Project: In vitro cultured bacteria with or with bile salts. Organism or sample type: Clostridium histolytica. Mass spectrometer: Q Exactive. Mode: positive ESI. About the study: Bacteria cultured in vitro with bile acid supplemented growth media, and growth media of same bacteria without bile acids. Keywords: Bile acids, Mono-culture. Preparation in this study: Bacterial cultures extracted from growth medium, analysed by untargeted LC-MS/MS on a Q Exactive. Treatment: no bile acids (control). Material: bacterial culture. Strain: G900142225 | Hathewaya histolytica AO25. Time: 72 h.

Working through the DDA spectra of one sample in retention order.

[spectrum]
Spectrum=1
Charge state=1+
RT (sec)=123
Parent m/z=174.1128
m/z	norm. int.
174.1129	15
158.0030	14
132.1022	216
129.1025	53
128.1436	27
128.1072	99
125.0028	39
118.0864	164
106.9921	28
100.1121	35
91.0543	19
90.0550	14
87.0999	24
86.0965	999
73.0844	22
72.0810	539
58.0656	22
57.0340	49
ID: C8H16NO3+; most likely C8H15NO3 as [M+H]+. No structure assigned. Class: Carboxylic acids and derivatives. (p = 0.93).
Assigned peaks: 57.0340 = C3H5O+ loss of C5H11NO2; 72.0810 = C4H10N+ loss of C4H6O3; 86.0965 = C5H12N+ loss of C3H4O3; 118.0864 = C5H12NO2+ loss of C3H4O; 128.1072 = C7H14NO+ loss of CH2O2; 132.1022 = C6H14NO2+ loss of C2H2O; 174.1129 = C8H16NO3+ precursor

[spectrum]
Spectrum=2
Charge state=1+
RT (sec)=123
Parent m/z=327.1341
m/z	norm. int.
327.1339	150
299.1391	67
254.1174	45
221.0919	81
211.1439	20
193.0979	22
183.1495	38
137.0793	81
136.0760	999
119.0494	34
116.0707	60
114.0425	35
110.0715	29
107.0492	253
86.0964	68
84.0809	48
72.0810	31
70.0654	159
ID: Composition C18H19N2O4+; not identified further. Class: Carboxylic acids and derivatives. (p = 1.00).
Assigned peaks: 70.0654 = C4H8N+; 84.0809 = C5H10N+; 86.0964 = C5H12N+; 107.0492 = C7H7O+; 116.0707 = C5H10NO2+; 136.0760 = C8H10NO+ loss of C10H9NO3; 221.0919 = C11H13N2O3+ loss of C7H6O; 254.1174 = C16H16NO2+ loss of C2H3NO2; 299.1391 = C17H19N2O3+ loss of CO; 327.1339 = C18H19N2O4+ precursor

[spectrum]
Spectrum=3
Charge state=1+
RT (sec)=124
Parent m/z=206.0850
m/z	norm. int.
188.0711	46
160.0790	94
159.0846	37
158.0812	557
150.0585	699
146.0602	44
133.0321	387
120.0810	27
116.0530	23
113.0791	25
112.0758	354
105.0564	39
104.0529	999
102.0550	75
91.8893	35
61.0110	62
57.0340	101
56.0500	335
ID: Level 2: C8H15NO3S | [M+H]+ | O=C(CC)NC(CCSC)C(=O)O Stereochemistry is not determined.
Assigned peaks: 56.0500 = C3H6N+ loss of C5H10O3S; 57.0340 = C3H5O+ loss of C5H11NO2S; 61.0110 = C2H5S+ loss of C6H11NO3; 102.0550 = C4H8NO2+ loss of C4H8OS; 104.0529 = C4H10NS+ loss of C4H6O3; 112.0758 = C6H10NO+ loss of C2H6O2S; 133.0321 = C5H9O2S+ (*C(CCSC)C(=O)O); 150.0585 = C5H12NO2S+ (*NC(CCSC)C(=O)O); 158.0812 = C7H12NO3+ loss of CH4S; 160.0790 = C7H14NOS+ loss of CH2O2

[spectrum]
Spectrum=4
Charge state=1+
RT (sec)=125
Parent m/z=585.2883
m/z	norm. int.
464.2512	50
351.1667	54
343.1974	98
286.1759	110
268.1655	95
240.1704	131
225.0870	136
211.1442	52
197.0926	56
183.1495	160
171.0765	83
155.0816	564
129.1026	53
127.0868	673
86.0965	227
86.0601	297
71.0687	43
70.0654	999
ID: C25H41N6O10+; most likely C25H40N6O10 as [M+H]+. No structure assigned. (p = 0.94).
Assigned peaks: 70.0654 = C4H8N+; 86.0601 = C4H8NO+; 86.0965 = C5H12N+; 127.0868 = C6H11N2O+; 129.1026 = C6H13N2O+; 155.0816 = C7H11N2O2+; 171.0765 = C7H11N2O3+; 183.1495 = C10H19N2O+; 197.0926 = C9H13N2O3+; 211.1442 = C11H19N2O2+; 225.0870 = C10H13N2O4+; 240.1704 = C12H22N3O2+; 268.1655 = C13H22N3O3+; 286.1759 = C13H24N3O4+

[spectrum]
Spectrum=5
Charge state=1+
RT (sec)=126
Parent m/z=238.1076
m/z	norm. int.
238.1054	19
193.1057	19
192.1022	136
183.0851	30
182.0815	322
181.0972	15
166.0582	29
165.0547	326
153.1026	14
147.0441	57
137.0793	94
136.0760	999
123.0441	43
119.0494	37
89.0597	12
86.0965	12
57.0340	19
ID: Level 2: C12H15NO4 | [M+H]+ | CCC(=O)NC(Cc1ccc(O)cc1)C(=O)O A positional isomer or stereoisomer could give the same spectrum.
Assigned peaks: 57.0340 = C3H5O+ loss of C9H11NO3; 86.0965 = C5H12N+ loss of C7H4O4; 89.0597 = C4H9O2+ loss of C8H7NO2; 119.0494 = C8H7O+ loss of C4H9NO3; 123.0441 = C7H7O2+ loss of C5H9NO2; 136.0760 = C8H10NO+ tyrosine immonium; 147.0441 = C9H7O2+ loss of C3H9NO2; 165.0547 = C9H9O3+ (*C(Cc1ccc(O)cc1)C(=O)O); 182.0815 = C9H12NO3+ (*NC(Cc1ccc(O)cc1)C(=O)O); 192.1022 = C11H14NO2+ loss of CH2O2; 238.1054 = C12H16NO4+ precursor

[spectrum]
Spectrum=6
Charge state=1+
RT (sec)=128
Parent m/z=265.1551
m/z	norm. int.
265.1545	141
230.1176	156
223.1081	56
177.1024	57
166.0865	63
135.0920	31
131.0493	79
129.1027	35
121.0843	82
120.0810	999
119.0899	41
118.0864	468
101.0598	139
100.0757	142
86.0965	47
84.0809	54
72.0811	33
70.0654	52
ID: C14H21N2O3+; most likely C14H20N2O3 as [M+H]+. No structure assigned. Class: Carboxylic acids and derivatives. (p = 0.96).
Assigned peaks: 70.0654 = C4H8N+ loss of C10H13NO3; 84.0809 = C5H10N+ loss of C9H11NO3; 86.0965 = C5H12N+ loss of C9H9NO3; 100.0757 = C5H10NO+ loss of C9H11NO2; 101.0598 = C5H9O2+ loss of C9H12N2O; 118.0864 = C5H12NO2+ loss of C9H9NO; 120.0810 = C8H10N+ loss of C6H11NO3; 131.0493 = C9H7O+ loss of C5H14N2O2; 166.0865 = C9H12NO2+ loss of C5H9NO; 177.1024 = C10H13N2O+ loss of C4H8O2; 223.1081 = C11H15N2O3+ loss of C3H6; 230.1176 = C14H16NO2+ loss of H2O + NH3; 265.1545 = C14H21N2O3+ precursor

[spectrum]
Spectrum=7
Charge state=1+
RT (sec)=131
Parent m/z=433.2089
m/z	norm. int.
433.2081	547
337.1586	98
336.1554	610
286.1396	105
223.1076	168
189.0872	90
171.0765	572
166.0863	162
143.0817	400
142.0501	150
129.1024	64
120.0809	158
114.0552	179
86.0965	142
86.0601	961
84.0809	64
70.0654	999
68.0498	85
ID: C21H29N4O6+; most likely C21H28N4O6 as [M+H]+. No structure assigned. (p = 1.00).
Candidates for C21H28N4O6 [M+H]+, with the chance of each: 0.21 O=C(CNC(=O)C1CC(O)CN1C(=O)C1CCCN1)NC(Cc1ccccc1)C(=O)O (in silico); 0.79 something else
Assigned peaks: 68.0498 = C4H6N+; 70.0654 = C4H8N+; 84.0809 = C5H10N+; 86.0601 = C4H8NO+; 86.0965 = C5H12N+; 114.0552 = C5H8NO2+; 120.0809 = C8H10N+; 129.1024 = C6H13N2O+; 142.0501 = C6H8NO3+; 143.0817 = C6H11N2O2+; 166.0863 = C9H12NO2+; 171.0765 = C7H11N2O3+; 189.0872 = C7H13N2O4+; 223.1076 = C11H15N2O3+; 286.1396 = C12H20N3O5+ loss of C9H9NO; 336.1554 = C16H22N3O5+ loss of C5H7NO; 433.2081 = C21H29N4O6+ precursor

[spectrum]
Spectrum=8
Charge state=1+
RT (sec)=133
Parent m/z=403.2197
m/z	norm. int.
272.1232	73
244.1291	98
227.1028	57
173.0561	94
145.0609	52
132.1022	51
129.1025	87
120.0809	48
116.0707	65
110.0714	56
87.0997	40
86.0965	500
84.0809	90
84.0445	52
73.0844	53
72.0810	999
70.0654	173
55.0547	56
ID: C17H31N4O7+; most likely C17H30N4O7 as [M+H]+. No structure assigned. (p = 0.95).
Assigned peaks: 55.0547 = C4H7+; 70.0654 = C4H8N+; 72.0810 = C4H10N+; 84.0445 = C4H6NO+; 84.0809 = C5H10N+; 86.0965 = C5H12N+; 110.0714 = C5H8N3+; 116.0707 = C5H10NO2+; 120.0809 = C8H10N+; 129.1025 = C6H13N2O+; 132.1022 = C6H14NO2+; 145.0609 = C5H9N2O3+; 173.0561 = C6H9N2O4+; 227.1028 = C10H15N2O4+ loss of C7H16N2O3; 244.1291 = C10H18N3O4+ loss of C7H13NO3; 272.1232 = C11H18N3O5+ loss of C6H13NO2

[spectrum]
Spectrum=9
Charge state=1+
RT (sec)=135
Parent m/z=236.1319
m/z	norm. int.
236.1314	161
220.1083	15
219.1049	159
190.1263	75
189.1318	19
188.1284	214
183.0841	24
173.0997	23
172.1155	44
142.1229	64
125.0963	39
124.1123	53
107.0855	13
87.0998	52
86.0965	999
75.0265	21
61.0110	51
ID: C10H22NO3S+; most likely C10H21NO3S as [M+H]+. No structure assigned. (p = 0.98).
Assigned peaks: 61.0110 = C2H5S+ loss of C8H17NO3; 86.0965 = C5H12N+ loss of C5H10O3S; 124.1123 = C8H14N+ loss of C2H8O3S; 142.1229 = C8H16NO+ loss of C2H6O2S; 172.1155 = C9H18NS+ loss of CH2O2 + H2O; 188.1284 = C9H18NO3+ loss of CH4S; 190.1263 = C9H20NOS+ loss of CH2O2; 219.1049 = C10H19O3S+ loss of NH3; 236.1314 = C10H22NO3S+ precursor

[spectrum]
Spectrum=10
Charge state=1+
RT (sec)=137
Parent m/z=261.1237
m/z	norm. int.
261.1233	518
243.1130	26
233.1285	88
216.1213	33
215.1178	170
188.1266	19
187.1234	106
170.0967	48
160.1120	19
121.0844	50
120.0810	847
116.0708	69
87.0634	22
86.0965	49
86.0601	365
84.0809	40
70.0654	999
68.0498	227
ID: Composition C14H17N2O3+; not identified further. (p = 1.00).
Assigned peaks: 68.0498 = C4H6N+ loss of C10H11NO3; 70.0654 = C4H8N+ loss of C10H9NO3; 84.0809 = C5H10N+ loss of C9H7NO3; 86.0601 = C4H8NO+ loss of C10H9NO2; 86.0965 = C5H12N+ loss of C9H5NO3; 116.0708 = C5H10NO2+ loss of C9H7NO; 120.0810 = C8H10N+ loss of C6H7NO3; 170.0967 = C12H12N+ loss of C2H5NO3; 187.1234 = C12H15N2+ loss of C2H2O3; 215.1178 = C13H15N2O+ loss of CH2O2; 233.1285 = C13H17N2O2+ loss of CO; 261.1233 = C14H17N2O3+ precursor

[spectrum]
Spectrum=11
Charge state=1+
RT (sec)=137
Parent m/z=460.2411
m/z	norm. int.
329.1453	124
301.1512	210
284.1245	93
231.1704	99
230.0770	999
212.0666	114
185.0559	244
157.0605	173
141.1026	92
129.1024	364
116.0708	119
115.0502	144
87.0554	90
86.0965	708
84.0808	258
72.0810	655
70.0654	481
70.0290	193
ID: C19H34N5O8+; most likely C19H33N5O8 as [M+H]+. No structure assigned. (p = 0.91).
Assigned peaks: 70.0290 = C3H4NO+; 70.0654 = C4H8N+; 72.0810 = C4H10N+; 84.0808 = C5H10N+; 86.0965 = C5H12N+; 87.0554 = C3H7N2O+; 115.0502 = C4H7N2O2+; 116.0708 = C5H10NO2+; 129.1024 = C6H13N2O+; 141.1026 = C7H13N2O+; 157.0605 = C6H9N2O3+; 185.0559 = C7H9N2O4+; 212.0666 = C8H10N3O4+; 230.0770 = C8H12N3O5+; 231.1704 = C11H23N2O3+; 284.1245 = C12H18N3O5+ loss of C7H16N2O3; 301.1512 = C12H21N4O5+ loss of C7H13NO3; 329.1453 = C13H21N4O6+ loss of C6H13NO2

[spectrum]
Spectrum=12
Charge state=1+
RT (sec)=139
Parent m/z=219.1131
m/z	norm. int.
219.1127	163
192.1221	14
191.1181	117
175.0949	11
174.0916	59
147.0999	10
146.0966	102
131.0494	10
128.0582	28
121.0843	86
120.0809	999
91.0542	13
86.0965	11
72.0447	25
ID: Composition C12H15N2O2+; not identified further. Class: Carboxylic acids and derivatives. (p = 1.00).
Candidates for C12H14N2O2 [M+H]+, with the chance of each: 0.46 Cyclo(L-Phe-Ala), CC1NC(=O)C(Cc2ccccc2)NC1=O; 0.54 something else
Assigned peaks: 120.0809 = C8H10N+ loss of C4H5NO2; 146.0966 = C10H12N+ loss of C2H3NO2; 174.0916 = C11H12NO+ loss of CH3NO; 191.1181 = C11H15N2O+ loss of CO; 219.1127 = C12H15N2O2+ precursor

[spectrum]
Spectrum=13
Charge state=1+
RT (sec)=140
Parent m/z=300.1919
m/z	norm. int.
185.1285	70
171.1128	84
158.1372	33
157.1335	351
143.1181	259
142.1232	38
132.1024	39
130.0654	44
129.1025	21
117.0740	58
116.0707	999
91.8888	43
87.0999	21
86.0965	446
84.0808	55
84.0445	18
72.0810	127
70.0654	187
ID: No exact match. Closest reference: Leucylproline, CC(C)CC(N)C(=O)N1CCCC1C(=O)O ([M+H]+ 229.1547), shifted by +71.0371 (+C3H5NO). Ion C14H26N3O4+, neutral C14H25N3O4. The scaffold is a hypothesis.
Assigned peaks: 70.0654 = C4H8N+; 72.0810 = C4H10N+; 84.0445 = C4H6NO+; 84.0808 = C5H10N+; 86.0965 = C5H12N+; 116.0707 = C5H10NO2+ loss of C9H16N2O2; 129.1025 = C6H13N2O+ loss of C8H13NO3; 132.1024 = C6H14NO2+ loss of C8H12N2O2; 143.1181 = C7H15N2O+ loss of C7H11NO3; 157.1335 = C8H17N2O+ loss of C6H9NO3

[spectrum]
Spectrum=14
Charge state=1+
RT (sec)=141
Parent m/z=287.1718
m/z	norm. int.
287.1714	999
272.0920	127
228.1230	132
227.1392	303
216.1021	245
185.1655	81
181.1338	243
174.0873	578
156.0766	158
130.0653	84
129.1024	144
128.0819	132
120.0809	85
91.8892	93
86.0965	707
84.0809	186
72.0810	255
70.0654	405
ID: C12H23N4O4+; most likely C12H22N4O4 as [M+H]+. No structure assigned. Class: Carboxylic acids and derivatives. (p = 0.94).
Assigned peaks: 70.0654 = C4H8N+; 72.0810 = C4H10N+; 84.0809 = C5H10N+; 86.0965 = C5H12N+; 120.0809 = C8H10N+ loss of C4H13N3O4; 128.0819 = C5H10N3O+ loss of C7H13NO3; 129.1024 = C6H13N2O+ loss of C6H10N2O3; 130.0653 = C9H8N+ loss of C3H15N3O4; 156.0766 = C6H10N3O2+ loss of C6H13NO2; 174.0873 = C6H12N3O3+ loss of C6H11NO; 181.1338 = C10H17N2O+ loss of C2H6N2O3; 185.1655 = C10H21N2O+ loss of C2H2N2O3; 227.1392 = C11H19N2O3+ loss of CH4N2O; 228.1230 = C11H18NO4+ loss of CH5N3; 287.1714 = C12H23N4O4+ precursor

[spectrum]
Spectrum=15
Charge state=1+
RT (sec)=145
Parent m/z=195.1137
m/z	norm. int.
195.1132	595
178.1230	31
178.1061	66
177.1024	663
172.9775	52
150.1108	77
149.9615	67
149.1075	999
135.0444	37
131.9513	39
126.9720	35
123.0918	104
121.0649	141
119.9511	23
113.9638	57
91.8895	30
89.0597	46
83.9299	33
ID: Composition C10H15N2O2+; not identified further. (p = 0.99).
Candidates for C10H14N2O2 [M+H]+, with the chance of each: 0.11 3-ethyl-4-(1H-imidazol-5-ylmethyl)oxolan-2-one, CCC1C(=O)OCC1Cc1cnc[nH]1; 0.07 Laccarin, CC(O)=C1C(O)=NC2C1=NCCC2C; 0.04 3-(4,5,6,7-tetrahydro-1H-benzimidazol-2-yl)propanoic acid, O=C(O)CCc1nc2c([nH]1)CCCC2; 0.78 something else
Assigned peaks: 121.0649 = C8H9O+ loss of C2H6N2O; 123.0918 = C7H11N2+ loss of C3H4O2; 149.1075 = C9H13N2+ loss of CH2O2; 177.1024 = C10H13N2O+ loss of H2O; 195.1132 = C10H15N2O2+ precursor

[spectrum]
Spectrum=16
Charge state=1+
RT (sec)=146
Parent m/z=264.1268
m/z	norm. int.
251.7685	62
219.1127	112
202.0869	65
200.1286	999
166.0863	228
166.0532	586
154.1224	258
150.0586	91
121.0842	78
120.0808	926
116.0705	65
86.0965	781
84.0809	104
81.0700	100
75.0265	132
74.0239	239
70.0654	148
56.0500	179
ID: C11H22NO4S+; most likely C11H21NO4S as [M+H]+. No structure assigned. Class: Carboxylic acids and derivatives. (p = 0.93).
Candidates for C11H21NO4S [M+H]+, with the chance of each: 0.12 CC(C)CCC(=O)NC(CCS(C)=O)C(=O)O (in silico); 0.03 2-(hexanoylamino)-4-methylsulfinylbutanoic acid, CCCCCC(=O)NC(CCS(C)=O)C(=O)O (in silico); 0.85 something else
Assigned peaks: 56.0500 = C3H6N+; 70.0654 = C4H8N+ loss of C7H14O4S; 74.0239 = C2H4NO2+ loss of C9H18O2S; 75.0265 = C3H7S+ loss of C8H15NO4; 81.0700 = C6H9+ loss of C5H13NO4S; 84.0809 = C5H10N+ loss of C6H12O4S; 86.0965 = C5H12N+ loss of C6H10O4S; 116.0705 = C5H10NO2+ loss of C6H12O2S; 120.0808 = C8H10N+ loss of C3H12O4S; 150.0586 = C5H12NO2S+ loss of C6H10O2; 154.1224 = C9H16NO+ loss of C2H6O3S; 166.0532 = C5H12NO3S+ loss of C6H10O; 166.0863 = C9H12NO2+ loss of C2H10O2S; 200.1286 = C10H18NO3+ loss of CH4OS

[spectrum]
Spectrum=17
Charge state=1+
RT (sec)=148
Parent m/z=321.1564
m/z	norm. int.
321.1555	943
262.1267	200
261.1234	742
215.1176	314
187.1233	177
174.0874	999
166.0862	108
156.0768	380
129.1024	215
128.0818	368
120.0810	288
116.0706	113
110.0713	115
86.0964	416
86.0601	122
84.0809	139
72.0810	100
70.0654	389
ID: C15H21N4O4+; most likely C15H20N4O4 as [M+H]+. No structure assigned. Class: Carboxylic acids and derivatives. (p = 0.95).
Candidates for C15H20N4O4 [M+H]+, with the chance of each: 0.19 NC(N)=NCCCC(=O)C(=O)NC(Cc1ccccc1)C(=O)O (in silico); 0.03 NC(N)=NCCC(C=O)C(=O)NC(Cc1ccccc1)C(=O)O (in silico); 0.78 something else
Assigned peaks: 70.0654 = C4H8N+; 72.0810 = C4H10N+; 84.0809 = C5H10N+; 86.0601 = C4H8NO+; 86.0964 = C5H12N+; 110.0713 = C5H8N3+; 116.0706 = C5H10NO2+; 120.0810 = C8H10N+; 128.0818 = C5H10N3O+ loss of C10H11NO3; 129.1024 = C6H13N2O+ loss of C9H8N2O3; 156.0768 = C6H10N3O2+ loss of C9H11NO2; 166.0862 = C9H12NO2+ loss of C6H9N3O2; 174.0874 = C6H12N3O3+ loss of C9H9NO; 187.1233 = C12H15N2+ loss of C3H6N2O4; 215.1176 = C13H15N2O+ loss of C2H6N2O3; 261.1234 = C14H17N2O3+ loss of CH4N2O; 321.1555 = C15H21N4O4+ precursor

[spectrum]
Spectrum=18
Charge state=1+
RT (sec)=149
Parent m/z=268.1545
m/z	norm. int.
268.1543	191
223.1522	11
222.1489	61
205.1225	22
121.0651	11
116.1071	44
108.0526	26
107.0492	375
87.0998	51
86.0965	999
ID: Composition C14H22NO4+; not identified further. (p = 0.97).
Assigned peaks: 86.0965 = C5H12N+ loss of C9H10O4; 107.0492 = C7H7O+ loss of C7H15NO3; 116.1071 = C6H14NO+ loss of C8H8O3; 222.1489 = C13H20NO2+ loss of CH2O2; 268.1543 = C14H22NO4+ precursor

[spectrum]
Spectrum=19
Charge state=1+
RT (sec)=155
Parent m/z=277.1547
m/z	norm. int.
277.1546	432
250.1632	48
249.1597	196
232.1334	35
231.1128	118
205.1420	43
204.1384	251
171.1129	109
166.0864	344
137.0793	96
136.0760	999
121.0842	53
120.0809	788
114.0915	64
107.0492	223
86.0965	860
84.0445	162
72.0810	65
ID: Composition C15H21N2O3+; not identified further. Class: Carboxylic acids and derivatives. (p = 1.00).
Assigned peaks: 72.0810 = C4H10N+; 84.0445 = C4H6NO+ loss of C11H15NO2; 86.0965 = C5H12N+ loss of C10H9NO3; 107.0492 = C7H7O+ loss of C8H14N2O2; 114.0915 = C6H12NO+ loss of C9H9NO2; 120.0809 = C8H10N+ loss of C7H11NO3; 136.0760 = C8H10NO+ loss of C7H11NO2; 166.0864 = C9H12NO2+ loss of C6H9NO; 171.1129 = C8H15N2O2+ loss of C7H6O; 204.1384 = C13H18NO+ loss of C2H3NO2; 231.1128 = C13H15N2O2+ loss of C2H6O; 249.1597 = C14H21N2O2+ loss of CO; 277.1546 = C15H21N2O3+ precursor

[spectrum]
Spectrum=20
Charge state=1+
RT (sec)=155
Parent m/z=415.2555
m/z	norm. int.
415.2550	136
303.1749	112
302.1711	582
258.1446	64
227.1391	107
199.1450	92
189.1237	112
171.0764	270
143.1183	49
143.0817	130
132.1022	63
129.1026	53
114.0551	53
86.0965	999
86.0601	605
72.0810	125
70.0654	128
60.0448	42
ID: C19H35N4O6+; most likely C19H34N4O6 as [M+H]+. No structure assigned. (p = 0.96).
Assigned peaks: 60.0448 = C2H6NO+; 70.0654 = C4H8N+; 72.0810 = C4H10N+; 86.0601 = C4H8NO+; 86.0965 = C5H12N+; 114.0551 = C5H8NO2+; 129.1026 = C6H13N2O+; 132.1022 = C6H14NO2+; 143.0817 = C6H11N2O2+; 143.1183 = C7H15N2O+; 171.0764 = C7H11N2O3+; 189.1237 = C8H17N2O3+; 199.1450 = C10H19N2O2+; 227.1391 = C11H19N2O3+ loss of C8H16N2O3; 258.1446 = C11H20N3O4+ loss of C8H15NO2; 302.1711 = C13H24N3O5+ loss of C6H11NO; 415.2550 = C19H35N4O6+ precursor

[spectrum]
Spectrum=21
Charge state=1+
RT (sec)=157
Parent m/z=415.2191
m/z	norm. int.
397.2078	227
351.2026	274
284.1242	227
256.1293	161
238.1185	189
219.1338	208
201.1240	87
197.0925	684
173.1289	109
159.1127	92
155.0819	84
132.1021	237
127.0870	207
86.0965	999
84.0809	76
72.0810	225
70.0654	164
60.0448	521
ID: C18H31N4O7+; most likely C18H30N4O7 as [M+H]+. No structure assigned. (p = 0.91).
Assigned peaks: 60.0448 = C2H6NO+; 70.0654 = C4H8N+; 72.0810 = C4H10N+; 84.0809 = C5H10N+; 86.0965 = C5H12N+; 127.0870 = C6H11N2O+; 132.1021 = C6H14NO2+; 155.0819 = C7H11N2O2+; 159.1127 = C7H15N2O2+; 173.1289 = C8H17N2O2+; 197.0925 = C9H13N2O3+; 201.1240 = C9H17N2O3+; 219.1338 = C9H19N2O4+ loss of C9H12N2O3; 238.1185 = C11H16N3O3+ loss of C7H15NO4; 256.1293 = C11H18N3O4+ loss of C7H13NO3; 284.1242 = C12H18N3O5+ loss of C6H13NO2; 351.2026 = C17H27N4O4+ loss of CH2O2 + H2O; 397.2078 = C18H29N4O6+ loss of H2O

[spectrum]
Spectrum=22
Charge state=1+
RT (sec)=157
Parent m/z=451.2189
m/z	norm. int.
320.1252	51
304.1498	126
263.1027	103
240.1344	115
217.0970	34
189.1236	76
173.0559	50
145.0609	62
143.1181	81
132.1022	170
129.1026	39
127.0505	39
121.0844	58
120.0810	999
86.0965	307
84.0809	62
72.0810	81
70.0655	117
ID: C21H31N4O7+; most likely C21H30N4O7 as [M+H]+. No structure assigned. Class: Polypeptides. (p = 0.96).
Assigned peaks: 70.0655 = C4H8N+; 72.0810 = C4H10N+; 84.0809 = C5H10N+; 86.0965 = C5H12N+; 120.0810 = C8H10N+; 132.1022 = C6H14NO2+; 143.1181 = C7H15N2O+; 145.0609 = C5H9N2O3+; 173.0559 = C6H9N2O4+; 189.1236 = C8H17N2O3+; 240.1344 = C11H18N3O3+; 263.1027 = C13H15N2O4+ loss of C8H16N2O3; 304.1498 = C12H22N3O6+ loss of C9H9NO; 320.1252 = C15H18N3O5+ loss of C6H13NO2

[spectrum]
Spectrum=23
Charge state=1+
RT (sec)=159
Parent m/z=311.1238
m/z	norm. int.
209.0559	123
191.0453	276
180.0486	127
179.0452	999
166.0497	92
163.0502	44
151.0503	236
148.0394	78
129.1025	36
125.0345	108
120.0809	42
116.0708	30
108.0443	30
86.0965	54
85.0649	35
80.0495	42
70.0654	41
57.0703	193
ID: Composition C14H19N2O6+; not identified further. (p = 0.95).
Assigned peaks: 57.0703 = C4H9+; 70.0654 = C4H8N+; 80.0495 = C5H6N+; 86.0965 = C5H12N+; 120.0809 = C8H10N+ loss of C6H9NO6; 125.0345 = C5H5N2O2+ loss of C9H14O4; 148.0394 = C8H6NO2+ loss of C6H13NO4; 151.0503 = C7H7N2O2+ loss of C7H12O4; 163.0502 = C8H7N2O2+ loss of C6H12O4; 166.0497 = C8H8NO3+ loss of C6H11NO3; 179.0452 = C8H7N2O3+ loss of C6H12O3; 191.0453 = C9H7N2O3+ loss of C5H12O3; 209.0559 = C9H9N2O4+ loss of C5H10O2

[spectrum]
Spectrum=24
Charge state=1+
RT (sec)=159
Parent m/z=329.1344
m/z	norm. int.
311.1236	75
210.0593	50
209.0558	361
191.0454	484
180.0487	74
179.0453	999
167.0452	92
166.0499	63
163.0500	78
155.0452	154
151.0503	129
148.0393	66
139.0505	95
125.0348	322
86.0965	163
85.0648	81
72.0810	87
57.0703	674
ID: C14H21N2O7+; most likely C14H20N2O7 as [M+H]+. No structure assigned. (p = 0.98).
Assigned peaks: 57.0703 = C4H9+; 72.0810 = C4H10N+; 85.0648 = C5H9O+; 86.0965 = C5H12N+; 125.0348 = C5H5N2O2+; 139.0505 = C6H7N2O2+ loss of C8H14O5; 148.0393 = C8H6NO2+ loss of C6H15NO5; 151.0503 = C7H7N2O2+ loss of C7H14O5; 155.0452 = C6H7N2O3+ loss of C8H14O4; 163.0500 = C8H7N2O2+ loss of C6H14O5; 166.0499 = C8H8NO3+ loss of C6H13NO4; 167.0452 = C7H7N2O3+ loss of C7H14O4; 179.0453 = C8H7N2O3+ loss of C6H14O4; 209.0558 = C9H9N2O4+ loss of C5H12O3; 311.1236 = C14H19N2O6+ loss of H2O

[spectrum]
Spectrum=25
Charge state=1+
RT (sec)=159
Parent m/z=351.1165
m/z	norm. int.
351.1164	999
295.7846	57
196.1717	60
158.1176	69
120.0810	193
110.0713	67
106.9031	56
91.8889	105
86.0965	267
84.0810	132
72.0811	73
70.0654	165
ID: C14H20N2NaO7+; most likely C14H20N2O7 as [M+Na]+. No structure assigned. Another ion of the same compound would help confirm this. (p = 0.92).
Assigned peaks: 70.0654 = C4H8N+; 72.0811 = C4H10N+; 84.0810 = C5H10N+; 86.0965 = C5H12N+; 120.0810 = C8H10N+; 158.1176 = C8H16NO2+ loss of C6H4NNaO5; 351.1164 = C14H20N2NaO7+ precursor

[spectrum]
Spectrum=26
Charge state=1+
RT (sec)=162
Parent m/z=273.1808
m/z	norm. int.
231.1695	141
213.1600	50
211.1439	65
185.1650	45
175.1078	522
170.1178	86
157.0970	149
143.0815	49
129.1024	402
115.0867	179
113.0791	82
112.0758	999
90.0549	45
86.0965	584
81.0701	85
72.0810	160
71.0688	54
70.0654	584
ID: C13H25N2O4+; most likely C13H24N2O4 as [M+H]+. No structure assigned. Class: Carboxylic acids and derivatives. (p = 0.94).
Candidates for C13H24N2O4 [M+H]+, with the chance of each: 0.07 CCCCCC(=O)NCCCC(NC(C)=O)C(=O)O (in silico); 0.03 CC(=O)NCCCC(NC(=O)CCC(C)C)C(=O)O (in silico); 0.03 CCCCCC(=O)NC(CCCNC(C)=O)C(=O)O (in silico); 0.87 something else
Assigned peaks: 70.0654 = C4H8N+; 72.0810 = C4H10N+; 81.0701 = C6H9+ loss of C7H16N2O4; 86.0965 = C5H12N+ loss of C8H13NO4; 90.0549 = C3H8NO2+ loss of C10H17NO2; 112.0758 = C6H10NO+ loss of C7H15NO3; 115.0867 = C5H11N2O+ loss of C8H14O3; 129.1024 = C6H13N2O+ loss of C7H12O3; 143.0815 = C6H11N2O2+ loss of C7H14O2; 157.0970 = C7H13N2O2+ loss of C6H12O2; 170.1178 = C9H16NO2+ loss of C4H9NO2; 175.1078 = C7H15N2O3+ loss of C6H10O; 185.1650 = C10H21N2O+ loss of C3H4O3; 211.1439 = C11H19N2O2+ loss of C2H6O2; 213.1600 = C11H21N2O2+ loss of C2H4O2; 231.1695 = C11H23N2O3+ loss of C2H2O

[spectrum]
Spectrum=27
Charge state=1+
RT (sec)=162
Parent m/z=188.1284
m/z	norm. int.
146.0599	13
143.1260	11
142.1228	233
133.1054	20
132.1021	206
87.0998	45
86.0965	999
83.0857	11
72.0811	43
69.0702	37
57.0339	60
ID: C9H18NO3+; most likely C9H17NO3 as [M+H]+. No structure assigned. Class: Carboxylic acids and derivatives. (p = 0.98).
Candidates for C9H17NO3 [M+H]+, with the chance of each: 0.22 4-methyl-2-(propanoylamino)pentanoic acid, CCC(=O)NC(CC(C)C)C(=O)O; 0.78 something else
Assigned peaks: 57.0339 = C3H5O+ loss of C6H13NO2; 72.0811 = C4H10N+ loss of C5H8O3; 86.0965 = C5H12N+ loss of C4H6O3; 132.1021 = C6H14NO2+ loss of C3H4O; 142.1228 = C8H16NO+ loss of CH2O2

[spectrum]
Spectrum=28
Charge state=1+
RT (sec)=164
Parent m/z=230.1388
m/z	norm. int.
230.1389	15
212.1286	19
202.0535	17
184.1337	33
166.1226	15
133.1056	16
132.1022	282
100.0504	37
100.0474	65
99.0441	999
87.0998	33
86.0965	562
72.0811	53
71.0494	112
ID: C11H20NO4+; most likely C11H19NO4 as [M+H]+. No structure assigned. (p = 1.00).
Candidates for C11H19NO4 [M+H]+, with the chance of each: 0.24 4-methyl-2-(4-oxopentanoylamino)pentanoic acid, CC(=O)CCC(=O)NC(CC(C)C)C(=O)O; 0.03 3-methyl-2-(4-oxopentanoylamino)pentanoic acid, CCC(C)C(NC(=O)CCC(C)=O)C(=O)O (in silico); 0.73 something else
Assigned peaks: 71.0494 = C4H7O+ loss of C7H13NO3; 72.0811 = C4H10N+ loss of C7H10O4; 86.0965 = C5H12N+ loss of C6H8O4; 99.0441 = C5H7O2+ loss of C6H13NO2; 132.1022 = C6H14NO2+ loss of C5H6O2; 230.1389 = C11H20NO4+ precursor

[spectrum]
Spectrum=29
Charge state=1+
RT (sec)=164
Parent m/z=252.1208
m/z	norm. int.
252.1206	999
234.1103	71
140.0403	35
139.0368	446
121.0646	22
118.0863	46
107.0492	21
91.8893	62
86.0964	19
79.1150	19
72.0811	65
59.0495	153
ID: C11H19NNaO4+; most likely C11H19NO4 as [M+Na]+. No structure assigned. Class: Carboxylic acids and derivatives. (p = 0.96).
Assigned peaks: 59.0495 = C3H7O+ loss of C8H12NNaO3; 72.0811 = C4H10N+ loss of C7H9NaO4; 86.0964 = C5H12N+ loss of C6H7NaO4; 107.0492 = C7H7O+ loss of C4H12NNaO3; 118.0863 = C5H12NO2+ loss of C6H7NaO2; 121.0646 = C8H9O+ loss of C3H10NNaO3; 139.0368 = C5H8NaO3+ loss of C6H11NO; 234.1103 = C11H17NNaO3+ loss of H2O; 252.1206 = C11H19NNaO4+ precursor
